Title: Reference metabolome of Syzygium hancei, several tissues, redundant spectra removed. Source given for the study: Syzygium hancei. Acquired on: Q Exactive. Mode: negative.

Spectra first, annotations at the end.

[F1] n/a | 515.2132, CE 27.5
[59.014,0.060] (C2H3O2-)
[71.014,0.062] (C3H3O2-)
[85.030,0.042] (C4H5O2-)
[101.025,0.048] (C4H5O3-)
[107.014,0.055]
[111.009,0.030] (C5H3O3-)
[123.009,0.152]
[125.025,0.293] (C6H5O3-)
[139.004,0.055]
[140.012,0.036]
[151.004,0.112]
[163.040,0.029] (C9H7O3-)
[168.007,0.048] (C7H4O5-•)
[169.014,0.426] (C7H5O5-)
[177.041,0.050] (C6H9O6-)
[211.025,0.057] (C9H7O6-)
[271.047,0.074] (C11H11O8-)
[313.056,0.037] (C13H13O9-)
[363.167,0.030] (C16H27O9-)
[371.097,0.058]
[497.204,0.114] (C24H33O11- (loss of H2O))
[515.217,1.000] (precursor)
[F2] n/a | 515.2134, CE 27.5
[57.034,0.051] (C3H5O-)
[59.014,0.493] (C2H3O2-)
[61.988,0.073]
[71.014,0.260] (C3H3O2-)
[85.030,0.223] (C4H5O2-)
[87.009,0.049] (C3H3O3-)
[89.025,0.218] (C3H5O3-)
[101.025,0.156] (C4H5O3-)
[103.040,0.399] (C4H7O3-)
[113.025,0.119] (C5H5O3-)
[119.035,0.119] (C4H7O4-)
[161.097,0.116] (C11H13O-)
[179.108,0.108] (C11H15O2-)
[203.108,0.144] (C13H15O2-)
[205.123,0.053]
[223.134,0.094] (C13H19O3-)
[265.093,0.705] (C10H17O8-)
[267.123,0.066]
[283.102,0.056]
[309.084,0.092] (C11H17O10-)
[429.177,0.065] (C20H29O10- (loss of C4H6O2))
[515.216,1.000] (precursor)
[F3] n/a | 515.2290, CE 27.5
[59.014,0.056] (C2H3O2-)
[61.988,0.057]
[71.014,0.041] (C3H3O2-)
[85.030,0.026]
[89.025,0.024]
[101.025,0.028]
[117.035,0.377] (C8H5O-)
[119.050,0.281] (C8H7O-)
[133.066,0.054] (C9H9O-)
[137.097,0.021]
[145.030,1.000] (C9H5O2-)
[146.033,0.045]
[161.061,0.171] (C10H9O2-)
[163.040,0.379] (C9H7O3-)
[177.056,0.067] (C10H9O3-)
[187.040,0.020]
[205.051,0.306] (C11H9O4-)
[235.061,0.308] (C12H11O5-)
[236.064,0.023]
[265.072,0.685] (C13H13O6-)
[266.075,0.034]
[325.093,0.079] (C15H17O8-)

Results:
F1 (515.2132): C24H35O12-; most likely C24H36O12 as [M-H]-. No structure assigned. (p = 0.91)
F2 (515.2134): The ion is C24H35O12-. (p = 0.99)
F3 (515.2290): C28H35O9-; most likely C28H36O9 as [M-H]-. No structure assigned. (p = 0.97)
